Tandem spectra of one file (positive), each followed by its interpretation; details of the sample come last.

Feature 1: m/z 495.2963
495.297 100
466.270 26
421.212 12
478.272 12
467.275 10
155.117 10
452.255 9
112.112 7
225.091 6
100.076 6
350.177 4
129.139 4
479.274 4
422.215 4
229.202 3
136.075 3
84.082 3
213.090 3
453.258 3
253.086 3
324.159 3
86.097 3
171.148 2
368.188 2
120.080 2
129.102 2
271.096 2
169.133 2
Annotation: Likely formula C28H38N4O4 ([M+H]+, ion C28H39N4O4+). Retention time: 220 s.
Ranked candidates for C28H38N4O4 [M+H]+: 0.14 O=C1CC2NCCCNCCCCN(CCCN1)C(=O)CCc1ccc(O)c(c1)Oc1ccc2cc1 (in silico) | 0.03 O=C1CC2NCCCNCCCCN(CCCN1)C(=O)C(Cc1ccc(O)cc1)c1cc2ccc1O (in silico) | 0.83 something else
Peaks: 100.076 C5H10NO+ | 112.112 C7H14N+ | 129.102 C6H13N2O+ | 129.139 C7H17N2+ | 136.075 C8H10NO+ | 155.117 C8H15N2O+ | 169.133 C9H17N2O+ | 171.148 C9H19N2O+ | 213.090 C14H13O2+ | 225.091 C15H13O2+ | 229.202 C11H25N4O+ | 253.086 C16H13O3+ | 324.159 C20H22NO3+ | 350.177 C25H22N2+• | 421.212 C25H29N2O4+ (loss of C3H10N2) | 452.255 C26H34N3O4+ (loss of C2H5N) | 466.270 C27H36N3O4+ (loss of CH3N) | 495.297 precursor

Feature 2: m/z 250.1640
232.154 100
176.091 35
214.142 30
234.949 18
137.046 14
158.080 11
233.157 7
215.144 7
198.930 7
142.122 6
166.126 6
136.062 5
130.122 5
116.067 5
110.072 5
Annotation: Likely formula C11H23NO5 ([M+H]+, ion C11H24NO5+). Retention time: 88 s.
Ranked candidates for C11H23NO5 [M+H]+: 0.30 3,4,5,6-tetrahydroxy-2-(pentylamino)hexanal, CCCCCNC(C=O)C(O)C(O)C(O)CO | 0.07 CC(C)CCNC(C=O)C(O)C(O)C(O)CO (in silico) | 0.05 3-[butyl(methyl)amino]-6-(hydroxymethyl)oxane-2,4,5-triol, CCCCN(C)C1C(O)OC(CO)C(O)C1O | 0.58 something else
Peaks: 130.122 C7H16NO+ | 142.122 C8H16NO+ | 176.091 C7H14NO4+ (loss of C4H10O) | 214.142 C11H20NO3+ (loss of 2 H2O) | 232.154 C11H22NO4+ (loss of H2O)

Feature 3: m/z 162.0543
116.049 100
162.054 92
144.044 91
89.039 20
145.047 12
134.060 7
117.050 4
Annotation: Likely formula C9H7NO2 ([M+H]+, ion C9H8NO2+). Retention time: 222 s.
Ranked candidates for C9H7NO2 [M+H]+: 0.21 2,4-Quinolinediol, Oc1cc(O)c2ccccc2n1 | 0.06 2,8-Quinolinediol, O=c1ccc2cccc(O)c2[nH]1 | 0.04 quinoline-2,6-diol, Oc1ccc2nc(O)ccc2c1 | 0.04 7-hydroxy-1H-quinolin-2-one, O=c1ccc2ccc(O)cc2[nH]1 | 0.65 something else
Peaks: 89.039 C7H5+ (loss of C2H3NO2) | 116.049 C8H6N+ (loss of CH2O2) | 134.060 C8H8NO+ (loss of CO) | 144.044 C9H6NO+ (loss of H2O) | 162.054 precursor

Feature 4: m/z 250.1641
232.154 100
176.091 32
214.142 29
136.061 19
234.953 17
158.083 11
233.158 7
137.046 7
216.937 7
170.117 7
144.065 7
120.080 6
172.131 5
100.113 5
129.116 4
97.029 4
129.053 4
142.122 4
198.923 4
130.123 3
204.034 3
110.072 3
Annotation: Likely formula C11H23NO5 ([M+H]+, ion C11H24NO5+). Retention time: 74 s.
Ranked candidates for C11H23NO5 [M+H]+: 0.17 3,4,5,6-tetrahydroxy-2-(pentylamino)hexanal, CCCCCNC(C=O)C(O)C(O)C(O)CO | 0.06 CC(C)CCNC(C=O)C(O)C(O)C(O)CO (in silico) | 0.04 CC(C)CCNCC1OC(O)(CO)C(O)C1O | 0.73 something else
Peaks: 136.061 C4H10NO4+ | 170.117 C9H16NO2+ (loss of C2H8O3) | 176.091 C7H14NO4+ (loss of C4H10O) | 214.142 C11H20NO3+ (loss of 2 H2O) | 232.154 C11H22NO4+ (loss of H2O)

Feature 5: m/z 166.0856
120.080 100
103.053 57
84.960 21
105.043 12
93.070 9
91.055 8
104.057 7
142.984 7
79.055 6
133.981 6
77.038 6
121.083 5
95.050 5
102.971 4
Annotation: Phenylalanine, NC(Cc1ccccc1)C(=O)O; C9H11NO2, [M+H]+. No standard was run. Retention time: 101 s.
Ranked candidates for C9H11NO2 [M+H]+: 0.91 Phenylalanine, NC(Cc1ccccc1)C(=O)O | 0.09 something else
Peaks: 77.038 C6H5+ phenyl | 91.055 C7H7+ benzyl/tropylium | 93.070 C7H9+ (loss of C2H3NO2) | 103.053 C8H7+ (loss of CH5NO2)

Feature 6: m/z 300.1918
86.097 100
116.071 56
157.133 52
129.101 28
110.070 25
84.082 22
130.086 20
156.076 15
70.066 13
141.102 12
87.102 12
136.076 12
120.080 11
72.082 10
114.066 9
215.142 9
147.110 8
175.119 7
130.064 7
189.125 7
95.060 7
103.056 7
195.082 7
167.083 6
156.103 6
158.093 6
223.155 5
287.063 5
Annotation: Likely formula C14H25N3O4 ([M+H]+, ion C14H26N3O4+). Retention time: 209 s.
Peaks: 86.097 C5H12N+ | 95.060 C5H7N2+ | 110.070 C5H8N3+ | 114.066 C4H8N3O+ | 116.071 C5H10NO2+ | 129.101 C6H13N2O+ | 130.064 C9H8N+ | 130.086 C6H12NO2+ | 136.076 C8H10NO+ | 141.102 C7H13N2O+ | 156.076 C6H10N3O2+ | 157.133 C8H17N2O+

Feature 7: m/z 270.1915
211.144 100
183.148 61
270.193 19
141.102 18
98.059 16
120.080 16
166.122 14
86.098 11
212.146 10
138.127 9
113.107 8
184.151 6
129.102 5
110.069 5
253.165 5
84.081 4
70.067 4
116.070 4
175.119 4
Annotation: Likely formula C12H23N5O2 ([M+H]+, ion C12H24N5O2+). Retention time: 194 s.
Ranked candidates for C12H23N5O2 [M+H]+: 0.44 cyclo(L-Leu-Arg), CC(C)CC1NC(=O)C(CCCNC(=N)N)NC1=O | 0.07 CCC(C)C1NC(=O)C(CCCNC(=N)N)NC1=O (in silico) | 0.49 something else
Peaks: 84.081 C5H10N+ | 98.059 C5H8NO+ | 113.107 C6H13N2+ | 129.102 C6H13N2O+ | 138.127 C9H16N+ | 141.102 C7H13N2O+ | 166.122 C10H16NO+ | 183.148 C10H19N2O+ (loss of C2H5N3O) | 211.144 C11H19N2O2+ (loss of CH5N3) | 253.165 C12H21N4O2+ (loss of NH3) | 270.193 precursor

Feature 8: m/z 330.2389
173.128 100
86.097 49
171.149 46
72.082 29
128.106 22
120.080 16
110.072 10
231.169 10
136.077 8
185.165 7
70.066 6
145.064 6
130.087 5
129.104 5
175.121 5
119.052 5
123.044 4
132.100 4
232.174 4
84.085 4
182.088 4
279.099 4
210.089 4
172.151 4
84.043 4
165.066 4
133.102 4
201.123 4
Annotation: Likely formula C16H31N3O4 ([M+H]+, ion C16H32N3O4+). Retention time: 229 s.
Ranked candidates for C16H31N3O4 [M+H]+: 0.30 Val-Val-Ile, CCC(C)C(NC(=O)C(NC(=O)C(N)C(C)C)C(C)C)C(=O)O | 0.09 Val-Val-Leu, CC(C)CC(NC(=O)C(NC(=O)C(N)C(C)C)C(C)C)C(=O)O | 0.61 something else
Peaks: 86.097 C5H12N+ | 123.044 C7H7O2+ | 128.106 C7H14NO+ | 130.087 C6H12NO2+ | 145.064 C10H9O+ | 171.149 C9H19N2O+ | 173.128 C8H17N2O2+ | 185.165 C10H21N2O+ | 231.169 C11H23N2O3+ (loss of C5H9NO)

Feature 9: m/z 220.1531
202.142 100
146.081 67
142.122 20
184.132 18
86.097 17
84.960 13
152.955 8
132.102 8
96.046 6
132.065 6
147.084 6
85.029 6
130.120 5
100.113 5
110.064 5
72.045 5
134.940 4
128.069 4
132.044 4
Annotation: Likely formula C10H21NO4 ([M+H]+, ion C10H22NO4+). Retention time: 89 s.
Peaks: 72.045 C3H6NO+ | 86.097 C5H12N+ | 100.113 C6H14N+ | 132.065 C5H10NO3+ (loss of C5H12O) | 132.102 C6H14NO2+ (loss of C4H8O2) | 142.122 C8H16NO+ (loss of C2H6O3) | 146.081 C6H12NO3+ (loss of C4H10O) | 184.132 C10H18NO2+ (loss of 2 H2O) | 202.142 C10H20NO3+ (loss of H2O)

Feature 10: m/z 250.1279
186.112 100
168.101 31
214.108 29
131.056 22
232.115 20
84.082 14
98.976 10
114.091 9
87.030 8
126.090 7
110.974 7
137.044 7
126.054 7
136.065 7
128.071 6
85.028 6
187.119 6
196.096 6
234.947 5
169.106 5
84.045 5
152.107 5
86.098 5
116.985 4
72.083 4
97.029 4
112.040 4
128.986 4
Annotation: Likely formula C10H19NO6 ([M+H]+, ion C10H20NO6+). Likely class: Carboxylic acids and derivatives. Retention time: 26 s.
Ranked candidates for C10H19NO6 [M+H]+: 0.10 CC(C)C(NCC(=O)C(O)C(O)CO)C(=O)O | 0.06 CC(C)C(NCC1(O)OCC(O)C1O)C(=O)O (in silico) | 0.03 CC(C)C(NC(C=O)C(O)C(O)CO)C(=O)O (in silico) | 0.81 something else
Peaks: 85.028 C4H5O2+ | 97.029 C5H5O2+ | 114.091 C6H12NO+ | 126.054 C6H8NO2+ | 137.044 C4H9O5+ | 152.107 C9H14NO+ (loss of CH6O5) | 168.101 C9H14NO2+ (loss of CH6O4) | 186.112 C9H16NO3+ (loss of CH2O2 + H2O) | 196.096 C10H14NO3+ (loss of 3 H2O) | 214.108 C10H16NO4+ (loss of 2 H2O)

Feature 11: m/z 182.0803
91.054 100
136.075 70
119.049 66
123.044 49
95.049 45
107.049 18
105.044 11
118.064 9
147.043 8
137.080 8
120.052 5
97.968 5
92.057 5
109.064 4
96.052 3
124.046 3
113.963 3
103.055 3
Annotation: Putatively Tyrosine (C9H11NO3, [M+H]+): NC(Cc1ccc(O)cc1)C(=O)O. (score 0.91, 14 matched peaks). Retention time: 35 s.
Peaks: 91.054 C7H7+ benzyl/tropylium | 95.049 C6H7O+ (loss of C3H5NO2) | 103.055 C8H7+ (loss of CH5NO3) | 107.049 C7H7O+ hydroxybenzyl | 109.064 C7H9O+ (loss of C2H3NO2) | 118.064 C8H8N+ (loss of CH2O2 + H2O) | 119.049 C8H7O+ (loss of CH5NO2) | 123.044 C7H7O2+ (loss of C2H5NO) | 136.075 C8H10NO+ tyrosine immonium | 147.043 C9H7O2+ (loss of H2O + NH3)

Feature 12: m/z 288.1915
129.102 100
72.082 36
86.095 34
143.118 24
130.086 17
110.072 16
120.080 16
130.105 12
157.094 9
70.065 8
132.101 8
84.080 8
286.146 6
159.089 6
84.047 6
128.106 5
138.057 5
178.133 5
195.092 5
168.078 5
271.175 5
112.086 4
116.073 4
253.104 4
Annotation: Likely formula C13H25N3O4 ([M+H]+, ion C13H26N3O4+). Retention time: 215 s.
Ranked candidates for C13H25N3O4 [M+H]+: 0.07 Gly-Ile-Val, CCC(C)C(NC(=O)CN)C(=O)NC(C(=O)O)C(C)C | 0.06 Gly-Val-Ile, CCC(C)C(NC(=O)C(NC(=O)CN)C(C)C)C(=O)O | 0.87 something else
Peaks: 70.065 C4H8N+ | 84.080 C5H10N+ | 86.095 C5H12N+ | 128.106 C7H14NO+ | 129.102 C6H13N2O+ | 130.086 C6H12NO2+ | 132.101 C6H14NO2+ | 143.118 C7H15N2O+ | 178.133 C10H16N3+

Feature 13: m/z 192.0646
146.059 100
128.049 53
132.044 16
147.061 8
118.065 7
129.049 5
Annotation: C10H9NO3, seen as [M+H]+. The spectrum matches (2-oxo-2,3-dihydro-1H-indol-3-yl)acetic acid, O=C(O)CC1C(O)=Nc2ccccc21 (MSI level 2). Alternative with the same formula: 2-oxo-1,2,3,4-tetrahydroquinoline-4-carboxylic acid (O=C1CC(C(=O)O)c2ccccc2N1). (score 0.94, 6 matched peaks). Retention time: 223 s.
Peaks: 118.065 C8H8N+ (loss of C2H2O3) | 128.049 C9H6N+ (loss of CH2O2 + H2O) | 132.044 C8H6NO+ (loss of C2H4O2) | 146.059 C9H8NO+ (loss of CH2O2)

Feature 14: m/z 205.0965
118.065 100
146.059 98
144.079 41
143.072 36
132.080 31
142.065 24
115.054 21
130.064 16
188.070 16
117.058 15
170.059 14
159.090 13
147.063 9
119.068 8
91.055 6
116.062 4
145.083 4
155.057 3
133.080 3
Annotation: Tryptophan, C11H12N2O2, [M+H]+, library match (level 2). SMILES NC(Cc1c[nH]c2ccccc12)C(=O)O. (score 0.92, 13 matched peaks). Retention time: 183 s.
Peaks: 91.055 C7H7+ | 115.054 C9H7+ (loss of C2H6N2O2) | 118.065 C8H8N+ (loss of C3H5NO2) | 130.064 C9H8N+ indolylmethyl (quinolinium) | 132.080 C9H10N+ (loss of C2H3NO2) | 142.065 C10H8N+ (loss of CH5NO2) | 143.072 C10H9N+• | 146.059 C9H8NO+ (loss of C2H5NO) | 159.090 C10H11N2+ tryptophan immonium | 170.059 C11H8NO+ (loss of H2O + NH3) | 188.070 C11H10NO2+ (loss of NH3)

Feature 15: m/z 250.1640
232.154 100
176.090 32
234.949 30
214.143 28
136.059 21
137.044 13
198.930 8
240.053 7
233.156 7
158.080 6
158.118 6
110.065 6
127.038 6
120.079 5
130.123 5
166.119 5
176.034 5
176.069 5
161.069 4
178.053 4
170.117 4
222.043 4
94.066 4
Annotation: Likely formula C11H23NO5 ([M+H]+, ion C11H24NO5+). Retention time: 79 s.
Ranked candidates for C11H23NO5 [M+H]+: 0.30 3,4,5,6-tetrahydroxy-2-(pentylamino)hexanal, CCCCCNC(C=O)C(O)C(O)C(O)CO | 0.07 CC(C)CCNC(C=O)C(O)C(O)C(O)CO (in silico) | 0.05 3-[butyl(methyl)amino]-6-(hydroxymethyl)oxane-2,4,5-triol, CCCCN(C)C1C(O)OC(CO)C(O)C1O | 0.58 something else
Peaks: 127.038 C6H7O3+ | 130.123 C7H16NO+ | 136.059 C4H10NO4+ | 137.044 C4H9O5+ | 170.117 C9H16NO2+ (loss of C2H8O3) | 176.090 C7H14NO4+ (loss of C4H10O) | 214.143 C11H20NO3+ (loss of 2 H2O) | 232.154 C11H22NO4+ (loss of H2O)

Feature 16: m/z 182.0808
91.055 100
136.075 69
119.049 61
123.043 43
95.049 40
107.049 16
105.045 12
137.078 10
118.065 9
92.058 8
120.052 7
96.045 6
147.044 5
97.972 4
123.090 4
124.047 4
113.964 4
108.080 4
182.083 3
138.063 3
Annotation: Tyrosine, C9H11NO3, [M+H]+, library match (level 2). SMILES NC(Cc1ccc(O)cc1)C(=O)O Ambiguous: 3-Hydroxyphenylalanine (NC(Cc1cccc(O)c1)C(=O)O) fits too. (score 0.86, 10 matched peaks). Retention time: 23 s.
Peaks: 91.055 C7H7+ (loss of C2H5NO3) | 95.049 C6H7O+ (loss of C3H5NO2) | 107.049 C7H7O+ (loss of C2H5NO2) | 118.065 C8H8N+ (loss of CH2O2 + H2O) | 119.049 C8H7O+ (loss of CH5NO2) | 123.043 C7H7O2+ (loss of C2H5NO) | 136.075 C8H10NO+ (loss of CH2O2) | 147.044 C9H7O2+ (loss of H2O + NH3)

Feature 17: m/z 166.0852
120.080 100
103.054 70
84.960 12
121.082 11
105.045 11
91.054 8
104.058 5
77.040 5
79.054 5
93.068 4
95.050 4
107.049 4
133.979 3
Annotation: Putatively Phenylalanine (C9H11NO2, [M+H]+): c1ccccc1CC(N)C(=O)O. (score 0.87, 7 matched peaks). Retention time: 70 s.
Peaks: 79.054 C6H7+ (loss of C3H5NO2) | 91.054 C7H7+ benzyl/tropylium | 103.054 C8H7+ (loss of CH5NO2) | 107.049 C7H7O+ (loss of C2H5NO)

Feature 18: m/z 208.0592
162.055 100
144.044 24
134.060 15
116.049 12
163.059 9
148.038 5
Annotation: Likely formula C10H9NO4 ([M+H]+, ion C10H10NO4+). Likely class: Indoles and derivatives. Retention time: 204 s.
Ranked candidates for C10H9NO4 [M+H]+: 0.14 2-(7-hydroxy-2-oxo-1,3-dihydroindol-3-yl)acetic acid, O=C(O)CC1C(=O)Nc2c(O)cccc21 | 0.05 2-(6-hydroxy-2-oxo-1,3-dihydroindol-3-yl)acetic acid, O=C(O)CC1C(=O)Nc2cc(O)ccc21 | 0.03 2-(5-hydroxy-2-oxo-1,3-dihydroindol-3-yl)acetic acid, O=C(O)CC1C(=O)Nc2ccc(O)cc21 (in silico) | 0.78 something else
Peaks: 116.049 C8H6N+ (loss of C2H4O4) | 134.060 C8H8NO+ (loss of C2H2O3) | 144.044 C9H6NO+ (loss of CH2O2 + H2O) | 148.038 C8H6NO2+ (loss of C2H4O2) | 162.055 C9H8NO2+ (loss of CH2O2)

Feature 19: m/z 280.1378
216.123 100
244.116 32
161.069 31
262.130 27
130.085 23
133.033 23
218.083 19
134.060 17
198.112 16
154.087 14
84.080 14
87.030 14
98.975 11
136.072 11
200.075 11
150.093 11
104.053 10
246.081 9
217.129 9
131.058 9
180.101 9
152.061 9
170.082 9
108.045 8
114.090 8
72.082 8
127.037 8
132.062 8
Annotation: Likely formula C11H21NO7 ([M+H]+, ion C11H22NO7+). Retention time: 29 s.
Ranked candidates for C11H21NO7 [M+H]+: 0.18 CC(C)C(NC(C=O)C(O)C(O)C(O)CO)C(=O)O | 0.13 CC(C)C(NCC(=O)C(O)C(O)C(O)CO)C(=O)O | 0.09 N-(1-Deoxy-1-fructosyl)valine, CC(C)C(NCC1(O)OC(CO)C(O)C1O)C(=O)O | 0.05 N-(1-deoxy-fructopyranos-1-yl)-valine betaine, CC(C)C(NCC1(O)OCC(O)C(O)C1O)C(=O)O | 0.55 something else
Peaks: 84.080 C5H10N+ | 114.090 C6H12NO+ | 130.085 C6H12NO2+ | 134.060 C8H8NO+ | 180.101 C10H14NO2+ | 198.112 C10H16NO3+ (loss of CH6O4) | 200.075 C5H14NO7+ (loss of C6H8) | 216.123 C10H18NO4+ (loss of CH2O2 + H2O) | 244.116 C11H18NO5+ (loss of 2 H2O)

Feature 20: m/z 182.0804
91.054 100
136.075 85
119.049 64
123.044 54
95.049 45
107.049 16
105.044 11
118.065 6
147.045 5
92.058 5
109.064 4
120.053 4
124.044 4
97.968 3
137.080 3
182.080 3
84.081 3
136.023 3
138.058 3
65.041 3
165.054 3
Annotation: Putatively Tyrosine (C9H11NO3, [M+H]+): NC(Cc1ccc(O)cc1)C(=O)O. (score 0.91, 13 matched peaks). Retention time: 24 s.
Peaks: 91.054 C7H7+ benzyl/tropylium | 95.049 C6H7O+ (loss of C3H5NO2) | 107.049 C7H7O+ hydroxybenzyl | 109.064 C7H9O+ (loss of C2H3NO2) | 118.065 C8H8N+ (loss of CH2O2 + H2O) | 119.049 C8H7O+ (loss of CH5NO2) | 123.044 C7H7O2+ (loss of C2H5NO) | 136.075 C8H10NO+ tyrosine immonium | 165.054 C9H9O3+ (loss of NH3) | 182.080 precursor

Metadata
Sample origin: Mus musculus
Instrument: maXis
Preparation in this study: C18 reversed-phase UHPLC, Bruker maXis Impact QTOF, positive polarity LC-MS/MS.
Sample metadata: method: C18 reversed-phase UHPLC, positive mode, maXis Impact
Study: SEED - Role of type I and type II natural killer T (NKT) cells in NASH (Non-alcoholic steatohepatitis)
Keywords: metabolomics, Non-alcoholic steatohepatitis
